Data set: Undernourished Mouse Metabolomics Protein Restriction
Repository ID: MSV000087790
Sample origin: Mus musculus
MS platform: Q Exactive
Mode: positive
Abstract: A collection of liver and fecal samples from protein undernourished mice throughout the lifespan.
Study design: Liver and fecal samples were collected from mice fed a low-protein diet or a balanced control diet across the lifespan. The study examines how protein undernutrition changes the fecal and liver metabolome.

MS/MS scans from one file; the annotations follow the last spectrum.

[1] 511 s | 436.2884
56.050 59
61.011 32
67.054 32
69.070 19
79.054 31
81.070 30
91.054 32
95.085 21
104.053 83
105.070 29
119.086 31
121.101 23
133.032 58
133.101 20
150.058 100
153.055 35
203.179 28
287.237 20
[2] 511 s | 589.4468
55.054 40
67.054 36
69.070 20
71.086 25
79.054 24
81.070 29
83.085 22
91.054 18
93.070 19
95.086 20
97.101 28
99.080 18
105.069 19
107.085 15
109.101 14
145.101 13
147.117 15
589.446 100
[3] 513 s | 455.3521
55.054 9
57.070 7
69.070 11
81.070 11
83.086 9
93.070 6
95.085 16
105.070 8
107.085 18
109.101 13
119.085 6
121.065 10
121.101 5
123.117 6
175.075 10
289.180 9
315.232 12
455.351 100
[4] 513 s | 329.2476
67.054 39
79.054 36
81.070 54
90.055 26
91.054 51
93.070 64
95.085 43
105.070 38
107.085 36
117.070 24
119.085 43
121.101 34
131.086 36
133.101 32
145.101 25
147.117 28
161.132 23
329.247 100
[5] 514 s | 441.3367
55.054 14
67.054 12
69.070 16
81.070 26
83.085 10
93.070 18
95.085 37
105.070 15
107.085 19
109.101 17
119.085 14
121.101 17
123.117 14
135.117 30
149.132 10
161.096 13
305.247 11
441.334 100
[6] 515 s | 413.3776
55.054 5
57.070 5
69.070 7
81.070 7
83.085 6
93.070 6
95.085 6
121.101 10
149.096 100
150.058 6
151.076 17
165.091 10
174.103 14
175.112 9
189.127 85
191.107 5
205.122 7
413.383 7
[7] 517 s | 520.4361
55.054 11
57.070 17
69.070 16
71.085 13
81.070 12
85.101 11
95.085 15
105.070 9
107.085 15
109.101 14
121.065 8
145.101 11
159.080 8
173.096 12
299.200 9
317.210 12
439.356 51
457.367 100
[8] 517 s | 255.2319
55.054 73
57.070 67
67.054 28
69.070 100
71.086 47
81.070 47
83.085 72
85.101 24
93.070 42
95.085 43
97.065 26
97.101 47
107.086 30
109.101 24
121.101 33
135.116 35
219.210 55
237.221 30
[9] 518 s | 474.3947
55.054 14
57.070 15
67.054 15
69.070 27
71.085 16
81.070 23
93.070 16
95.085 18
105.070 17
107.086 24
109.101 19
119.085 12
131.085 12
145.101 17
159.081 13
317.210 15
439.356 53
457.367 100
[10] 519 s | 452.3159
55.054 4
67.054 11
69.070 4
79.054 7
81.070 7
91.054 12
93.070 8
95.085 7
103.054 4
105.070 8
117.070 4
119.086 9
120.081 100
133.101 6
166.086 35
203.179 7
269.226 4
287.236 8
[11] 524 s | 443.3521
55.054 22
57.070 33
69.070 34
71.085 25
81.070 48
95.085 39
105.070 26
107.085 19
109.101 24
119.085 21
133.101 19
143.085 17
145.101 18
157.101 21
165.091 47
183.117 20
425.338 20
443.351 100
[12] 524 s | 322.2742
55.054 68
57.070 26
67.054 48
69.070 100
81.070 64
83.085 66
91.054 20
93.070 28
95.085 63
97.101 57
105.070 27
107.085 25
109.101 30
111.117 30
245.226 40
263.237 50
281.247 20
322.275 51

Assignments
1 (436.2884): Fragment formulas: 153.055 C8H9O3+, 150.058 C5H12NO2S+, 133.032 C5H9O2S+, 104.053 C4H10NS+, 91.054 C7H7+, 56.050 C3H6N+. C25H42NO3S+; most likely C25H41NO3S as [M+H]+. No structure assigned.
2 (589.4468): Composition C36H61O6+; not identified further.
3 (455.3521): Fragment formulas: 107.085 C8H11+, 95.085 C7H11+. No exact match. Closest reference: Oleanolic acid, CC1(C)CCC2(C(=O)O)CCC3(C)C(=CCC4C5(C)CCC(O)C(C)(C)C5CCC43C)C2C1 ([M+H]+ 457.3676), shifted by -2.0157 (-H2). Likely C30H46O3, observed as [M+H]+. The formula is firmer than the structure.
4 (329.2476): Fragment formulas: 93.070 C7H9+, 91.054 C7H7+, 81.070 C6H9+. Composition C22H33O2+; not identified further.
5 (441.3367): Peaks explained: 135.117 C10H15+, 107.085 C8H11+, 95.085 C7H11+, 81.070 C6H9+. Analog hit: enoxolone | CC1(C(=O)O)CCC2(C)CCC3(C)C(=CC(=O)C4C5(C)CCC(O)C(C)(C)C5CCC43C)C2C1 | [M+H-H2O]+ | delta -12.0000 | -C. That gives C29H45O3+. The link is tentative.
6 (413.3776): Composition C29H49O+; not identified further.
Chance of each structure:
alpha-Tocopherol, Cc1c(C)c2c(c(C)c1O)CCC(C)(CCCC(C)CCCC(C)CCCC(C)C)O2 as [M+H-H2O]+ 30%
2-hexadecyl-2,5,7,8-tetramethyl-3,4-dihydrochromen-6-ol, CCCCCCCCCCCCCCCCC1(C)CCc2c(C)c(O)c(C)c(C)c2O1 as [M+H-H2O]+ 6%
2,5,7,8-tetramethyl-2-(4,8,12-trimethyltridecyl)chromene, Cc1cc(C)c2c(c1C)OC(C)(CCCC(C)CCCC(C)CCCC(C)C)C=C2 as [M+H]+ (in silico) 5%
CCC(CCCC(C)CCCC(C)C)CCC1(C)CCc2c(C)c(O)c(C)c(C)c2O1 as [M+H-H2O]+ 5%
something else 54%
7 (520.4361): Composition C32H58NO4+; not identified further.
8 (255.2319): Assigned ions: 69.070 C5H9+, 55.054 C4H7+. Composition C16H31O2+; not identified further.
9 (474.3947): Composition C30H52NO3+; not identified further.
10 (452.3159): Main product ions: 166.086 C9H12NO2+, 120.081 C8H10N+, 91.054 C7H7+, 67.054 C5H7+. C29H42NO3+; most likely C29H41NO3 as [M+H]+. No structure assigned.
11 (443.3521): Level 3: related to the [M+H]+ ion of ergocalciferol, C=C1CCC(O)CC1=CC=C1CCCC2(C)C1CCC2C(C)C=CC(C)C(C)C, with +CH2O2 (+46.0055 Da). So [M+H]+ of C29H46O3. The formula is firmer than the structure.
12 (322.2742): Main product ions: 97.101 C7H13+, 95.085 C7H11+, 83.085 C6H11+, 81.070 C6H9+, 69.070 C5H9+, 55.054 C4H7+. Composition C20H36NO2+; not identified further.
